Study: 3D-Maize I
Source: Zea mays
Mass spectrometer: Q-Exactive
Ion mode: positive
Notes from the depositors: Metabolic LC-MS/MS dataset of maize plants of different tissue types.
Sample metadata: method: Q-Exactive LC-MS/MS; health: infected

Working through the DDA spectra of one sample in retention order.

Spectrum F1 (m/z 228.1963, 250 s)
79.0555, 9;
81.0705, 57 = C6H9+ (C7H17NO2 lost);
83.0862, 40 = C6H11+ (C7H15NO2 lost);
85.0772, 8;
86.0607, 34 = C4H8NO+ (C9H18O lost);
93.0713, 24;
95.0505, 8;
95.0860, 100 = C7H11+ (C6H15NO2 lost);
97.0658, 8 = C6H9O+ (C7H17NO lost);
97.1028, 22;
105.0710, 16 = C8H9+ (C5H17NO2 lost);
107.0870, 20;
109.0660, 11 = C7H9O+ (C6H17NO lost);
109.0948, 8;
109.1028, 64;
111.0817, 9 = C7H11O+ (C6H15NO lost);
119.0858, 49 = C9H11+ (C4H15NO2 lost);
121.1029, 30;
123.1180, 14 = C9H15+ (C4H11NO2 lost);
133.1028, 22;
135.0823, 19;
137.0974, 9;
145.1031, 19;
147.1187, 23;
149.1347, 20;
159.0820, 7;
159.1194, 8;
165.1292, 9;
170.0819, 11;
170.1299, 8;
173.1345, 9;
175.1483, 48 = C13H19+ (2 H2O + NH3 lost);
193.1615, 24;
211.1516, 18;
212.0653, 28;
228.1991, 17 = C13H26NO2+ precursor
ID: C13H26NO2+; most likely C13H25NO2 as [M+H]+. No structure assigned.
Structure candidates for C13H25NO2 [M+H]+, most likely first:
1-(heptan-2-ylamino)cyclopentane-1-carboxylic acid, CCCCCC(C)NC1(C(=O)O)CCCC1 42%
other 58%

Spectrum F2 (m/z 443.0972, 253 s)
81.0713, 6;
119.0865, 4;
123.1185, 10;
133.0663, 13;
145.0303, 10;
156.1398, 4;
177.0551, 25 = C10H9O3+;
249.0424, 4;
274.1677, 4;
311.0571, 5 = C17H11O6+ (C5H8O4 lost);
313.0703, 45 = C17H13O6+ (C5H6O4 lost);
314.0795, 11 = C17H14O6+•;
323.0606, 25;
324.0632, 4;
337.0758, 6;
339.0496, 39 = C18H11O7+ (C4H8O3 lost);
340.0611, 16;
351.0538, 5;
365.0664, 46 = C20H13O7+ (C2H6O3 lost);
366.0751, 10 = C20H14O7+•;
369.0656, 5;
393.0604, 39 = C21H13O8+ (CH6O2 lost);
394.0663, 8;
395.0753, 3;
396.2802, 4;
411.0716, 100 = C21H15O9+ (CH4O lost);
412.0746, 27;
413.0814, 3;
425.0868, 19 = C22H17O9+ (H2O lost)
ID: C22H19O10+; most likely C22H18O10 as [M+H]+. No structure assigned.

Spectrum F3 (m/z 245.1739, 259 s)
81.0669, 3;
81.0714, 11;
83.0861, 17 = C6H11+ (C7H14O4 lost);
86.0610, 4;
87.0446, 100 = C4H7O2+ (C9H18O2 lost);
93.0710, 4;
95.0870, 13;
97.1027, 11;
100.0771, 4;
101.0602, 60 = C5H9O2+ (C8H16O2 lost);
107.0861, 17 = C8H11+ (C5H14O4 lost);
109.1030, 3;
111.0815, 3;
114.0930, 13;
121.1022, 8 = C9H13+ (C4H12O4 lost);
123.1181, 3;
124.0873, 22;
130.0872, 6;
131.0865, 3;
155.0716, 6;
163.1483, 28 = C12H19+ (CH6O4 lost);
164.1531, 3;
172.0969, 46;
173.1353, 13;
181.1591, 19 = C12H21O+ (CH2O2 + H2O lost);
186.1127, 38
ID: The ion is C13H25O4+. Another ion of the same compound would help confirm this.

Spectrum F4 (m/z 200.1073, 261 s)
106.0655, 7 = C7H8N+ (C6H6O lost);
107.0737, 2 = C7H9N+•;
108.0447, 8 = C6H6NO+ (C7H8 lost);
109.0526, 18 = C6H7NO+•;
110.0558, 1;
128.1434, 1;
183.0804, 1 = C13H11O+ (NH3 lost);
185.0833, 1;
200.1069, 100 = C13H14NO+ precursor
ID: The ion is C13H14NO+. Class: Benzene and substituted derivatives.

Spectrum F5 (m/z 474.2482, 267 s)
83.0502, 5 = C5H7O+;
85.0294, 6 = C4H5O2+;
109.1028, 5;
111.0449, 8 = C6H7O2+;
119.0857, 100 = C9H11+;
120.0899, 8;
129.0558, 9 = C6H9O3+;
133.0650, 90 = C9H9O+;
134.0696, 7;
135.0815, 8 = C9H11O+;
147.0666, 23 = C7H7N4+;
149.0615, 8;
181.2012, 5;
222.2431, 5;
416.8065, 6;
448.8752, 5
ID: Formula C25H33N5O3 ([M+Na]+), rings plus double bonds: 12. No structure assigned.

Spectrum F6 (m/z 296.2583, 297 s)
79.0548, 14 = C6H7+;
81.0705, 38 = C6H9+;
83.0870, 12;
91.0556, 8;
93.0703, 25 = C7H9+;
95.0861, 39 = C7H11+;
97.0663, 13;
97.1025, 11;
99.0455, 9;
105.0713, 7;
107.0859, 20 = C8H11+ (C10H23NO2 lost);
109.1015, 21 = C8H13+ (C10H21NO2 lost);
111.0820, 11;
119.0872, 9;
121.1014, 32 = C9H13+ (C9H21NO2 lost);
123.1170, 15 = C9H15+ (C9H19NO2 lost);
131.0875, 9;
133.0650, 28 = C9H9O+ (C9H25NO lost);
133.1030, 8;
135.1185, 20;
145.1036, 9;
147.1182, 4 = C11H15+ (C7H19NO2 lost);
149.0974, 5 = C10H13O+ (C8H21NO lost);
149.1348, 10;
159.1185, 8;
173.1341, 4;
233.2292, 5;
237.2209, 18 = C16H29O+ (C2H5NO lost);
243.2143, 8;
251.2041, 8;
260.2393, 5 = C18H30N+ (2 H2O lost);
261.2250, 11;
278.2485, 26 = C18H32NO+ (H2O lost);
279.2003, 9;
279.2357, 17;
296.2584, 100 = C18H34NO2+ precursor
ID: The ion is C18H34NO2+.

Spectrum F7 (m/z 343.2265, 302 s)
81.0705, 20 = C6H9+;
83.0868, 7;
91.0557, 9;
93.0703, 33 = C7H9+;
95.0497, 22 = C6H7O+;
95.0861, 35 = C7H11+;
97.0654, 12 = C6H9O+;
99.0931, 8;
105.0703, 31 = C8H9+;
107.0860, 35 = C8H11+;
109.0662, 8;
109.1028, 10;
117.0716, 10;
119.0873, 12;
121.0664, 7;
121.1015, 17 = C9H13+;
123.0808, 14 = C8H11O+;
123.1184, 8;
131.0872, 7;
133.1030, 12;
135.0806, 15 = C9H11O+;
135.1169, 17 = C10H15+;
145.1012, 53 = C11H13+ (C11H18O3 lost);
147.0823, 11;
149.0978, 7;
151.0754, 100 = C9H11O2+ (C13H20O lost);
152.0788, 13;
157.1031, 8;
159.1189, 7;
161.1348, 9;
163.1116, 39 = C11H15O+ (C11H16O2 lost);
165.0933, 13;
191.1068, 26 = C12H15O2+ (C10H16O lost);
203.1464, 7;
221.1539, 17 = C14H21O2+ (C8H10O lost);
240.2367, 7
ID: The ion is C22H31O3+.

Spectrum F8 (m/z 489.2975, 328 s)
157.0624, 4 = C9H10NaO+;
201.0885, 8 = C11H14NaO2+;
216.1119, 3;
293.1509, 74 = C18H22NaO2+ (C12H20O2 lost);
294.1542, 18;
307.1668, 4 = C19H24NaO2+ (C11H18O2 lost);
308.1737, 6;
397.2364, 3;
459.2870, 3 = C29H40NaO3+ (CH2O lost);
489.2972, 100 = C30H42NaO4+ precursor
ID: C30H42NaO4+; most likely C30H42O4 as [M+Na]+. No structure assigned.

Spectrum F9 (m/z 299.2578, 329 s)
81.0704, 67 = C6H9+;
83.0861, 88 = C6H11+;
85.0653, 20 = C5H9O+;
85.1017, 13 = C6H13+;
93.0703, 14 = C7H9+;
95.0860, 100 = C7H11+;
96.0892, 9;
97.1016, 85 = C7H13+;
99.0808, 24 = C6H11O+;
107.0858, 19 = C8H11+ (C10H24O3 lost);
109.1015, 73 = C8H13+ (C10H22O3 lost);
111.0808, 10 = C7H11O+ (C11H24O2 lost);
111.1171, 39 = C8H15+ (C10H20O3 lost);
113.0962, 12 = C7H13O+ (C11H22O2 lost);
119.0858, 14 = C9H11+ (C9H24O3 lost);
121.1013, 20 = C9H13+ (C9H22O3 lost);
123.1170, 37 = C9H15+ (C9H20O3 lost);
125.1327, 10 = C9H17+ (C9H18O3 lost);
133.1012, 18 = C10H13+ (C8H22O3 lost);
135.1169, 19 = C10H15+ (C8H20O3 lost);
137.1324, 18 = C10H17+ (C8H18O3 lost);
147.1167, 16 = C11H15+ (C7H20O3 lost);
149.1325, 22 = C11H17+ (C7H18O3 lost);
151.1480, 11 = C11H19+ (C7H16O3 lost);
161.1325, 13 = C12H17+ (C6H18O3 lost);
163.1479, 17 = C12H19+ (C6H16O3 lost);
165.1274, 8;
175.1481, 11;
179.1434, 8;
189.1640, 8;
235.2418, 14;
245.2262, 22 = C18H29+ (3 H2O lost);
253.2525, 12;
263.2367, 31 = C18H31O+ (2 H2O lost);
281.2470, 15 = C18H33O2+ (H2O lost);
299.2579, 46 = C18H35O3+ precursor
ID: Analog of FA 18:2; mass difference +18.0106, +H2O. (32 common, 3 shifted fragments) Ion formula C18H35O3+. Suggests water added: a hydrated form, or a less dehydrated ion of the same compound. The formula is firmer than the structure.

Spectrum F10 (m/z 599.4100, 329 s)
81.0705, 10 = C6H9+;
83.0861, 9 = C6H11+;
85.1018, 14 = C6H13+;
87.0446, 8 = C4H7O2+;
89.0602, 100;
93.0704, 13 = C7H9+;
95.0496, 7 = C6H7O+;
95.0860, 13 = C7H11+;
97.0652, 9 = C6H9O+;
105.0703, 10 = C8H9+;
107.0859, 17 = C8H11+;
109.1015, 9 = C8H13+;
117.0913, 6 = C6H13O2+;
119.0858, 17 = C9H11+;
121.1014, 17 = C9H13+;
131.0855, 7 = C10H11+;
133.0860, 60;
133.1009, 13 = C10H13+;
139.1117, 6 = C9H15O+;
143.0856, 7 = C11H11+;
145.1012, 14 = C11H13+;
157.1012, 14 = C12H13+;
159.1168, 9 = C12H15+;
167.1067, 12 = C10H15O2+;
169.1011, 6 = C13H13+;
171.1168, 8 = C13H15+;
173.1327, 6 = C13H17+;
177.1122, 18;
181.1223, 8 = C11H17O2+;
183.1167, 8 = C14H15+;
197.1325, 7 = C15H17+;
209.1327, 9 = C16H17+;
221.1538, 10 = C14H21O2+;
233.1533, 10 = C15H21O2+;
257.2473, 6 = C16H33O2+;
583.4402, 6
ID: The ion is C40H55O4+. Class: Prenol lipids.

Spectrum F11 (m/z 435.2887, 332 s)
81.0705, 5 = C6H9+;
93.0704, 6 = C7H9+;
95.0860, 5 = C7H11+;
105.0703, 7 = C8H9+;
107.0860, 7 = C8H11+;
109.0651, 100 = C7H9O+;
110.0697, 8;
119.0857, 8 = C9H11+;
121.1014, 5 = C9H13+;
123.0806, 6 = C8H11O+;
131.0857, 5 = C10H11+;
133.1014, 7 = C10H13+;
135.0806, 7 = C9H11O+;
137.0980, 4;
143.0857, 5 = C11H11+;
145.1012, 15 = C11H13+;
147.0803, 4 = C10H11O+;
151.0753, 11 = C9H11O2+;
157.1012, 9 = C12H13+;
159.1189, 5;
161.0963, 4;
163.1117, 4;
165.0910, 6 = C10H13O2+;
169.1013, 6 = C13H13+;
171.1168, 5 = C13H15+;
183.1170, 7 = C14H15+;
185.1327, 4;
189.1274, 3;
197.1323, 5 = C15H17+;
203.1430, 4;
207.1411, 4;
209.1354, 4;
221.1572, 6;
286.1924, 4;
355.2816, 11;
435.2900, 13 = C29H39O3+ precursor
ID: The ion is C29H39O3+.

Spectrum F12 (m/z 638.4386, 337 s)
81.0705, 13 = C6H9+;
83.0861, 20 = C6H11+;
85.1017, 8 = C6H13+;
93.0704, 7 = C7H9+;
95.0860, 15 = C7H11+;
97.0653, 5 = C6H9O+;
97.1016, 8 = C7H13+;
107.0859, 7 = C8H11+;
109.1015, 11 = C8H13+;
111.0808, 4 = C7H11O+;
121.1014, 5 = C9H13+;
123.1172, 4 = C9H15+;
149.1325, 22 = C11H17+;
150.1356, 3;
167.1431, 15 = C11H19O+;
185.1535, 4 = C11H21O2+;
228.1958, 7 = C13H26NO2+;
239.2367, 8 = C16H31O+;
241.1797, 30 = C14H25O3+;
242.1834, 5;
259.1911, 3;
313.2737, 6 = C19H37O3+;
497.4200, 100 = C30H57O5+ (C2H8NO4P lost);
498.4234, 45;
499.4290, 6;
581.3605, 4
ID: The ion is C32H65NO9P+. Class: Glycerophospholipids.

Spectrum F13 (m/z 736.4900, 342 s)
79.0548, 28 = C6H7+;
81.0705, 34 = C6H9+;
83.0861, 5 = C6H11+;
91.0547, 13 = C7H7+;
93.0704, 42 = C7H9+;
94.0737, 3;
95.0506, 4;
95.0860, 32 = C7H11+;
105.0702, 11 = C8H9+;
107.0858, 26 = C8H11+;
109.1015, 16 = C8H13+;
117.0702, 5 = C9H9+;
119.0857, 13 = C9H11+;
120.9663, 4;
121.1014, 29 = C9H13+;
123.1170, 5 = C9H15+;
131.0856, 11 = C10H11+;
133.1012, 12 = C10H13+;
135.1168, 17 = C10H15+;
145.1013, 7 = C11H13+;
147.1188, 9;
149.1326, 7 = C11H17+;
159.1168, 5 = C12H15+;
161.1325, 6 = C12H17+;
164.0081, 5 = C2H8NNaO4P+;
173.1351, 5;
184.0733, 6;
261.2210, 5;
304.2630, 7;
335.2578, 9;
447.3465, 3;
541.3882, 6;
595.3801, 3;
595.4719, 100;
596.4752, 52;
597.4851, 37
ID: The ion is C39H72NNaO8P+. Class: Glycerophospholipids. Another ion of the same compound would help confirm this.

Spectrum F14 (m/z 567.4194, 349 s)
81.0705, 40 = C6H9+;
85.1026, 23;
87.0446, 41 = C4H7O2+;
89.0602, 100;
93.0704, 43 = C7H9+;
95.0860, 54 = C7H11+;
103.0394, 50;
105.0703, 45 = C8H9+;
107.0859, 71 = C8H11+;
109.1015, 53 = C8H13+;
119.0858, 92 = C9H11+;
121.1014, 76 = C9H13+;
123.1171, 22 = C9H15+;
131.0857, 29 = C10H11+;
133.0876, 72;
133.1029, 77;
135.1169, 73 = C10H15+;
143.0855, 25 = C11H11+;
145.1012, 71 = C11H13+;
147.1168, 32 = C11H15+;
157.1011, 45 = C12H13+;
159.1168, 43 = C12H15+;
161.1327, 24 = C12H17+;
169.1014, 19 = C13H13+;
171.1170, 32 = C13H15+;
173.1324, 33 = C13H17+;
175.1481, 60 = C13H19+;
177.1123, 25;
183.1169, 19 = C14H15+;
185.1327, 26 = C14H17+;
187.1481, 27 = C14H19+;
197.1322, 25 = C15H17+;
209.1325, 21 = C16H17+;
211.1481, 20 = C16H19+;
523.4217, 19;
567.4186, 21 = C40H55O2+ precursor
ID: C40H55O2+; most likely C40H54O2 as [M+H]+. No structure assigned. Class: Prenol lipids.

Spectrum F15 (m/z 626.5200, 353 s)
79.0556, 3;
81.0705, 7 = C6H9+;
83.0862, 7 = C6H11+;
85.1017, 18 = C6H13+;
87.0446, 53 = C4H7O2+;
89.0602, 100;
90.0646, 3;
93.0712, 4;
95.0863, 5 = C7H11+;
97.1019, 6 = C7H13+;
105.0714, 3;
107.0870, 4;
109.1027, 5;
111.1171, 5 = C8H15+;
117.0913, 11 = C6H13O2+;
119.0869, 4;
121.1027, 4;
131.0720, 3;
133.0860, 65;
134.0910, 5;
145.1031, 4;
177.1122, 23;
219.1742, 8 = C15H23O+;
275.2050, 5;
283.2627, 10 = C18H35O2+;
299.2946, 7 = C19H39O2+;
335.2637, 5;
343.3264, 4;
371.2264, 7 = C16H35O9+;
447.3484, 5;
501.3756, 10;
546.4078, 7;
581.4639, 10 = C31H65O9+ (C2H7N lost);
582.4696, 6;
609.4615, 3;
626.5203, 28 = C33H72NO9+ precursor
ID: C33H72NO9+; most likely C33H68O9 as [M+NH4]+. No structure assigned. Class: Organooxygen compounds.
Structure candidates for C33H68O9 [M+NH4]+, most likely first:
CCCCCCCCCCCCCCCCCOCCOCCOCCOCCOCCOCCOCCOCCO 44%
CCCCCCCCCCCCCCCOCCOCCOCCOCCOCCOCCOCCOCCOCC 3%
other 53%

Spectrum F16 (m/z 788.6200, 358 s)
81.0707, 6 = C6H9+;
83.0862, 9 = C6H11+;
85.0766, 41;
85.1026, 16;
86.0970, 13 = C5H12N+;
87.0455, 10;
89.0603, 92;
90.0637, 5;
91.0547, 6 = C7H7+;
93.0704, 7 = C7H9+;
95.0871, 6;
97.1027, 10;
109.0764, 8;
109.1029, 4;
111.0920, 36;
111.1185, 5;
117.0914, 10 = C6H13O2+;
124.0887, 4;
125.0001, 6 = C2H6O4P+;
126.1028, 95;
127.1067, 6;
127.1247, 5;
128.0820, 11;
128.1184, 74;
133.0861, 48;
134.0909, 4;
135.1185, 3;
177.1123, 16;
184.0507, 4;
184.0734, 100 = C5H15NO4P+;
185.0769, 15;
186.0804, 4;
335.2639, 4;
571.4731, 14;
572.4771, 7;
573.4964, 4
ID: Fragments are those of a phosphatidylcholine. Mass fits PC 36:1, C44H86NO8P, as [M+H]+. Sum composition; the individual chains are not resolved.

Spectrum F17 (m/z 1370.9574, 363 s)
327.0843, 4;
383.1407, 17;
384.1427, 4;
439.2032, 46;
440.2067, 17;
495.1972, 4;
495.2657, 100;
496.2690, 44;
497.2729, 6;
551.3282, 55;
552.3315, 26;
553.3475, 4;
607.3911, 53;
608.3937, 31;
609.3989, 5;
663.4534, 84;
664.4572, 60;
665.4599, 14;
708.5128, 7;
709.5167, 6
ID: No annotation.

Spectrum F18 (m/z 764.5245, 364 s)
79.0548, 23 = C6H7+;
81.0705, 58 = C6H9+;
83.0870, 18;
85.0767, 33;
89.0604, 28;
91.0556, 16;
93.0705, 49 = C7H9+;
95.0860, 47 = C7H11+;
101.0714, 89;
101.1078, 37;
102.1280, 30 = C6H16N+;
103.0870, 81;
105.0714, 16;
107.0860, 30 = C8H11+;
109.1017, 36 = C8H13+;
119.0860, 28 = C9H11+;
121.1017, 44 = C9H13+;
123.1188, 18;
131.0874, 18;
133.0876, 19;
133.1032, 30;
135.1186, 37;
147.1190, 17;
149.1347, 19;
151.0777, 18;
159.1169, 23 = C12H15+;
161.1348, 17;
173.1351, 17;
184.0735, 100 = C5H15NO4P+;
215.1829, 15;
307.2269, 79 = C19H31O3+;
308.2345, 19 = C15H35NO3P+;
335.2574, 57 = C21H35O3+;
336.2677, 19;
575.5131, 16;
585.4630, 13
ID: Level 4: C43H75NO8P+.
